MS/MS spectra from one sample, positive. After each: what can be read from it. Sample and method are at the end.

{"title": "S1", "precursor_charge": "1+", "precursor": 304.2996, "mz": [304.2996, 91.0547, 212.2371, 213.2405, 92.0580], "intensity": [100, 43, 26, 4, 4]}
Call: Ion formula C21H38N+; adduct and structure open. Confidence 1.00. Retention time: 314 s.

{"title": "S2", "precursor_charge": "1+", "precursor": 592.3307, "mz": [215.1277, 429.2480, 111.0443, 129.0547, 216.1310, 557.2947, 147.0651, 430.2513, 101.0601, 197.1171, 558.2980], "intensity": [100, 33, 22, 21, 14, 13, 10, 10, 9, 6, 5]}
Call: Likely formula C28H46O12 ([M+NH4]+, ion C28H50NO12+). Confidence 0.92. Retention time: 293 s.
Possible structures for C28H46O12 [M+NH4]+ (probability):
  CC(C)(COC(=O)CCCCC(=O)O)COC(=O)CCCCC(=O)OCC(C)(C)COC(=O)CCCCC(=O)O (in silico) 0.22
  something else 0.78

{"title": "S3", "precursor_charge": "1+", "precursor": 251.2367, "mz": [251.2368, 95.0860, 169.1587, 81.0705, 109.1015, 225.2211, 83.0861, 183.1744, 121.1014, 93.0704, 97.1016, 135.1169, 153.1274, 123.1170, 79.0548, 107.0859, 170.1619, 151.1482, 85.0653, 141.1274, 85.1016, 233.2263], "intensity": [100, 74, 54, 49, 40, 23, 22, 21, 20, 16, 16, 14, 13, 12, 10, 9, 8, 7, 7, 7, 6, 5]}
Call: Ion formula C17H31O+; adduct and structure open. Confidence 0.99. Retention time: 327 s.

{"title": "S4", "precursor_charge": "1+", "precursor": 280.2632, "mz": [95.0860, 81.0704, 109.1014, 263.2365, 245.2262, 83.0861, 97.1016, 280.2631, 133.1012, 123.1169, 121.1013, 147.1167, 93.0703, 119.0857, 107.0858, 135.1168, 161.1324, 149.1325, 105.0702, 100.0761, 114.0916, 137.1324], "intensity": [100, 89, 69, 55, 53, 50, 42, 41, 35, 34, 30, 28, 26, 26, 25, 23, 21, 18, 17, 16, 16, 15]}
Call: Ion formula C18H34NO+; adduct and structure open. Confidence 0.99. Retention time: 309 s.

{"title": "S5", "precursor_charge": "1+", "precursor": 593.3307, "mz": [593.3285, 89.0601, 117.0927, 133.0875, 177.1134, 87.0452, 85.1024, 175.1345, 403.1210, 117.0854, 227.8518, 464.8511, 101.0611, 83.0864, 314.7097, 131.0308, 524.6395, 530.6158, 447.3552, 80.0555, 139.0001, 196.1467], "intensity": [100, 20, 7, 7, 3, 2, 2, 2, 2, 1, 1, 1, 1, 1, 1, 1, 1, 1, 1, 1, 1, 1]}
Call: Unassigned. Retention time: 433 s.

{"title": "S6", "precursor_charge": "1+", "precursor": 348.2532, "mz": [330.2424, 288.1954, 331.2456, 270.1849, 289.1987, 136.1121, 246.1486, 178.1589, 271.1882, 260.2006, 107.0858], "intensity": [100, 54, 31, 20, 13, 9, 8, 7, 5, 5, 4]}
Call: Ion formula C21H34NO3+; adduct and structure open. Confidence 1.00. Retention time: 289 s.

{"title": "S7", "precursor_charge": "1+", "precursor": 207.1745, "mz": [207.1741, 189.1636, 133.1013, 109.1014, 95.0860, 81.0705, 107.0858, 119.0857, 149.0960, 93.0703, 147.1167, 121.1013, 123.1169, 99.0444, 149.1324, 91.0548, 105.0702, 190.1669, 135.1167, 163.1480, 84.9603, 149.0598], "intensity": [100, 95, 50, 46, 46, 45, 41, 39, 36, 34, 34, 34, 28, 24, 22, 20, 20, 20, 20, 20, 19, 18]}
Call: Ion formula C14H23O+; adduct and structure open. Confidence 1.00. Retention time: 289 s.

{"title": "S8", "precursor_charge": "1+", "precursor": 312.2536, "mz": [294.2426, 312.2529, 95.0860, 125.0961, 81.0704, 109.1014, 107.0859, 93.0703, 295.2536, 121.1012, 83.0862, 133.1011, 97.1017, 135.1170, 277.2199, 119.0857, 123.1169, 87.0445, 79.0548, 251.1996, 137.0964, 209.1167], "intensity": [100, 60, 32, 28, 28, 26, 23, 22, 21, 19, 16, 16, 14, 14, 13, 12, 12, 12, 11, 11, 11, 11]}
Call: Ion formula C18H34NO3+; adduct and structure open. Confidence 1.00. Retention time: 281 s.

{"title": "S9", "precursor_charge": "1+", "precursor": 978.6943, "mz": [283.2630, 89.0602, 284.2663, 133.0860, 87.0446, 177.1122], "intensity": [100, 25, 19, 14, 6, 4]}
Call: Likely formula C48H96O18 ([M+NH4]+, ion C48H100NO18+). Confidence 0.92. Retention time: 347 s.
Possible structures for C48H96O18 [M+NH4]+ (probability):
  CCCCCCCCCCCCCCCC(=O)OCCOCCOCCOCCOCCOCCOCCOCCOCCOCCOCCOCCOCCOCCOCCOCCO (in silico) 0.22
  something else 0.78

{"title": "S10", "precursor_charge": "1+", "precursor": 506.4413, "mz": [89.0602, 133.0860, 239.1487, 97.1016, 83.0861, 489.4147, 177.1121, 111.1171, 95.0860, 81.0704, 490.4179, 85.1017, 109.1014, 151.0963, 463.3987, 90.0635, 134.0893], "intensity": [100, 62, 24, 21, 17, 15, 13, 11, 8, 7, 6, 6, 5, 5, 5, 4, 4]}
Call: Likely formula C28H56O6 ([M+NH4]+, ion C28H60NO6+). Confidence 0.98. Retention time: 363 s.
Possible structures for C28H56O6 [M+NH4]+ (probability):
  CCCCCCCCC=CCCCCCCCCOCCOCCOCCOCCOCCO 0.49
  something else 0.51

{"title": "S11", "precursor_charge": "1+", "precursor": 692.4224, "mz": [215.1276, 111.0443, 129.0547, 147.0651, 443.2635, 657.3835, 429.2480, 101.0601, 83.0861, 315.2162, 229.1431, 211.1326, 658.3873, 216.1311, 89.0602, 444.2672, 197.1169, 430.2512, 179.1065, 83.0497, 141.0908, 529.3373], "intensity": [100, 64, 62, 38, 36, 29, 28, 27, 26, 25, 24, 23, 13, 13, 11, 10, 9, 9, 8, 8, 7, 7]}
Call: Likely formula C34H58O13 ([M+NH4]+, ion C34H62NO13+). Confidence 0.97. Retention time: 308 s.

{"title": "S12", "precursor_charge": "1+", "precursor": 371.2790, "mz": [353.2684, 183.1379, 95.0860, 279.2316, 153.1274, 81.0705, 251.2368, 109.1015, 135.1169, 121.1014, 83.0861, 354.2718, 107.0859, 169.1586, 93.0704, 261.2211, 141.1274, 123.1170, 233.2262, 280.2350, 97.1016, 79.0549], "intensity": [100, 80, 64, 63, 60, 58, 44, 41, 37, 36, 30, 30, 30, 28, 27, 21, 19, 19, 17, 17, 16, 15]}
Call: Likely formula C21H38O5 ([M+H]+, ion C21H39O5+). Confidence 0.87. Retention time: 318 s.

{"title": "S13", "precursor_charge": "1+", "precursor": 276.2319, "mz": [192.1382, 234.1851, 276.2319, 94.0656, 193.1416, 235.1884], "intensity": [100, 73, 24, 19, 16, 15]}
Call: Ion formula C18H30NO+; adduct and structure open. Confidence 0.99. Retention time: 315 s.

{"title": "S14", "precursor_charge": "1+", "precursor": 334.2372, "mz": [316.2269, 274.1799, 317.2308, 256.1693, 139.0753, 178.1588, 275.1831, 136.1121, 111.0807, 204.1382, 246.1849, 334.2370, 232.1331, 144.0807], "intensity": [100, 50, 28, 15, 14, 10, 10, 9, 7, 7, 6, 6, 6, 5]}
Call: Ion formula C20H32NO3+; adduct and structure open. Confidence 1.00. Retention time: 278 s.

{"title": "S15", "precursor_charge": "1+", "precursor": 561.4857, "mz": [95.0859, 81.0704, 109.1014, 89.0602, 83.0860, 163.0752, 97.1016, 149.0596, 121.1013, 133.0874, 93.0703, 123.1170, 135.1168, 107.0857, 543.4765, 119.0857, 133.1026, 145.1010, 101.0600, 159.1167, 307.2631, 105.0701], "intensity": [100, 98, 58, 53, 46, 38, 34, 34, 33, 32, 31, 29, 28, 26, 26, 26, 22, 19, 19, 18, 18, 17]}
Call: Ion formula C36H65O4+; adduct and structure open. Confidence 1.00. Retention time: 323 s.

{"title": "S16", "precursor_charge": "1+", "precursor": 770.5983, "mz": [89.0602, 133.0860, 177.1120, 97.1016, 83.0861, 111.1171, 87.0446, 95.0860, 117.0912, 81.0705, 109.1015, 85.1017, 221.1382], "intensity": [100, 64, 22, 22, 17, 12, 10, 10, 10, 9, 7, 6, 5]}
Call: Likely formula C40H80O12 ([M+NH4]+, ion C40H84NO12+). Confidence 0.98. Retention time: 360 s.
Possible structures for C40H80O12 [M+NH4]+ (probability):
  CCCCCCCCC=CCCCCCCCCOCCOCCOCCOCCOCCOCCOCCOCCOCCOCCOCCO (in silico) 0.20
  something else 0.80

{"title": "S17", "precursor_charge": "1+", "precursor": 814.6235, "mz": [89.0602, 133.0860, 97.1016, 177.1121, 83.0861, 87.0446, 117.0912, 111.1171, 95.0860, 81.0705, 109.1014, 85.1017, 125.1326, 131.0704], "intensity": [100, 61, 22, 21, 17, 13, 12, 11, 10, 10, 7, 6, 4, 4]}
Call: Likely formula C42H84O13 ([M+NH4]+, ion C42H88NO13+). Confidence 0.96. Retention time: 361 s.
Possible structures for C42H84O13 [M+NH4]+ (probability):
  CCCCCCCCC=CCCCCCCCCOCCOCCOCCOCCOCCOCCOCCOCCOCCOCCOCCOCCO (in silico) 0.14
  something else 0.86

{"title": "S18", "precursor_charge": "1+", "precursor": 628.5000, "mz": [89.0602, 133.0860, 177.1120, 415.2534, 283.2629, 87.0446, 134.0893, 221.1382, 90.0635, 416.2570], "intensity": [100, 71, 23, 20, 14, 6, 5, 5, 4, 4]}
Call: Likely formula C32H66O10 ([M+NH4]+, ion C32H70NO10+). Likely class: Organooxygen compounds. Confidence 0.93. Retention time: 343 s.
Possible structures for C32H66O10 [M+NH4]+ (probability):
  CCCCCCCCCCCCCCOCCOCCOCCOCCOCCOCCOCCOCCOCCO 0.50
  something else 0.50

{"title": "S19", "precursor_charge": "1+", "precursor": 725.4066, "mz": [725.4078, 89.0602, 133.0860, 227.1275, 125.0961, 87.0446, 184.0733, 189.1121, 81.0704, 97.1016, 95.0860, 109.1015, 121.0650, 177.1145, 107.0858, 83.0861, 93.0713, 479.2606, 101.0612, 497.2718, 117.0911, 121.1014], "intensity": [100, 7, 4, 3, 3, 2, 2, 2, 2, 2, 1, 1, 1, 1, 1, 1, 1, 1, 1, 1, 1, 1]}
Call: Likely formula C36H62O13 ([M+Na]+, ion C36H62NaO13+). This ion alone may not settle the call. Confidence 0.90. Retention time: 314 s.

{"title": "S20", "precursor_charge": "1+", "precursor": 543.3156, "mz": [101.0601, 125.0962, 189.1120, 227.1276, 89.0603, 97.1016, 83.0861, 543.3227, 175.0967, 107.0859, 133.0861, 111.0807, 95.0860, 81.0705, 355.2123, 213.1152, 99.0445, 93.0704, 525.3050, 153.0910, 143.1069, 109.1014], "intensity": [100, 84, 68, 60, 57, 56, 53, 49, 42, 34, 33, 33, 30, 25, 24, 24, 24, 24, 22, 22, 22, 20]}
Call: Ion formula probably C28H47O10+. Confidence 0.88. Retention time: 280 s.

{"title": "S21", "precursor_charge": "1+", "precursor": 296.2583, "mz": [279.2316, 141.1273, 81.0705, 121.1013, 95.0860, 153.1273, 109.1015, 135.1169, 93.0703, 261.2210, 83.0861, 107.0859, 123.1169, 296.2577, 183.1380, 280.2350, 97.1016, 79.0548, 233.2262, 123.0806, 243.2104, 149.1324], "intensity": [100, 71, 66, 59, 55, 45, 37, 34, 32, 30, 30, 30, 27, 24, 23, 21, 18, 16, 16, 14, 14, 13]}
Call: Ion formula C18H34NO2+; adduct and structure open. Confidence 1.00. Retention time: 315 s.

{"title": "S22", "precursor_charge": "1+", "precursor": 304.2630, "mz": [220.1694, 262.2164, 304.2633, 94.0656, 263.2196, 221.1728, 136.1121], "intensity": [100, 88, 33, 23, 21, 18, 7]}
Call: Likely formula C20H33NO ([M+H]+, ion C20H34NO+). Confidence 0.99. Retention time: 324 s.
Possible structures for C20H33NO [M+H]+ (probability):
  CCCCCCCC(=O)Nc1c(C(C)C)cccc1C(C)C (in silico) 0.16
  something else 0.84

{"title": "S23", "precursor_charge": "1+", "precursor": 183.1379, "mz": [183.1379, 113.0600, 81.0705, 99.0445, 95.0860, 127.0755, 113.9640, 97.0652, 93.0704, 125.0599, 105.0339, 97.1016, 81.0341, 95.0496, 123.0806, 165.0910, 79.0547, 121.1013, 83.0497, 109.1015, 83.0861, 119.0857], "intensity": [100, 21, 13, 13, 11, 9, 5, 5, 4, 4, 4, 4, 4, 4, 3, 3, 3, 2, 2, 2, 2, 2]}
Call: Ion formula C11H19O2+; adduct and structure open. Confidence 1.00. Retention time: 326 s.

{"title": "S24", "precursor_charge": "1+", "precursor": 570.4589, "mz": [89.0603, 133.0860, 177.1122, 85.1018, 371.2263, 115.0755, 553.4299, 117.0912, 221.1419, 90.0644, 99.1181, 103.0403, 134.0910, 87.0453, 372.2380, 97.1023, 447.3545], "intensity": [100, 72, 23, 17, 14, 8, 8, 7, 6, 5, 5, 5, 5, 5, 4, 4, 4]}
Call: Likely formula C29H60O9 ([M+NH4]+, ion C29H64NO9+). Likely class: Organooxygen compounds. Confidence 0.94. Retention time: 453 s.
Possible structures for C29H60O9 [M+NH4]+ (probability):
  CCCCCCCCCCCC(C)OCCOCCOCCOCCOCCOCCOCCOCCO 0.26
  CCCCCCCCCCCCCOCCOCCOCCOCCOCCOCCOCCOCCO 0.14
  CCCCCCCCCCC(CC)OCCOCCOCCOCCOCCOCCOCCOCCO (in silico) 0.04
  CCCCCCC(CCCCCC)OCCOCCOCCOCCOCCOCCOCCOCCO (in silico) 0.03
  something else 0.53

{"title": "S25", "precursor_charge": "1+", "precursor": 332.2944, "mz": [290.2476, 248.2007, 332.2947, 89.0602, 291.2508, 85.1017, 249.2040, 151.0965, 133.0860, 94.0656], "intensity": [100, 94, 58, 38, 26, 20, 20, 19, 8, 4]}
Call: Ion formula C22H38NO+; adduct and structure open. Confidence 0.95. Retention time: 337 s.

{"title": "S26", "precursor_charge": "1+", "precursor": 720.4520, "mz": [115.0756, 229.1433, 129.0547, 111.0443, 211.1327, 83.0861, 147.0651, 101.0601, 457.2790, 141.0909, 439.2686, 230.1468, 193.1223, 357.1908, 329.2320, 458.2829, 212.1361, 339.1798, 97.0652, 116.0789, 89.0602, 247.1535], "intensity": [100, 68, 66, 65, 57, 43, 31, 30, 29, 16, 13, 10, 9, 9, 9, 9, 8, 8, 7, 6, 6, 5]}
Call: Likely formula C36H62O13 ([M+NH4]+, ion C36H66NO13+). Confidence 0.96. Retention time: 314 s.

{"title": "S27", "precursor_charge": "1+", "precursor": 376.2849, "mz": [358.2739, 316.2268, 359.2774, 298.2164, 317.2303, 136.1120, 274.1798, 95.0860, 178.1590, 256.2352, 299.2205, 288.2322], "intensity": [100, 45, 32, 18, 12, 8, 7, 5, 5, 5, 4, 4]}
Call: Likely formula C23H37NO3 ([M+H]+, ion C23H38NO3+). Confidence 0.92. Retention time: 308 s.
Possible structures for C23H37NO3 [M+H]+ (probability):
  CC(C)c1cccc(C(C)C)c1NC(=O)CCCCCCCCCC(=O)O (in silico) 0.11
  something else 0.89

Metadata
Mass spectrometer: Q Exactive
Study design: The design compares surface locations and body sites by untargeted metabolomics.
Run type: blank
Title: MS Human habitat Group 3
Tags: Human Habitats, Environmental Chemistry, GNPS, MS 2016
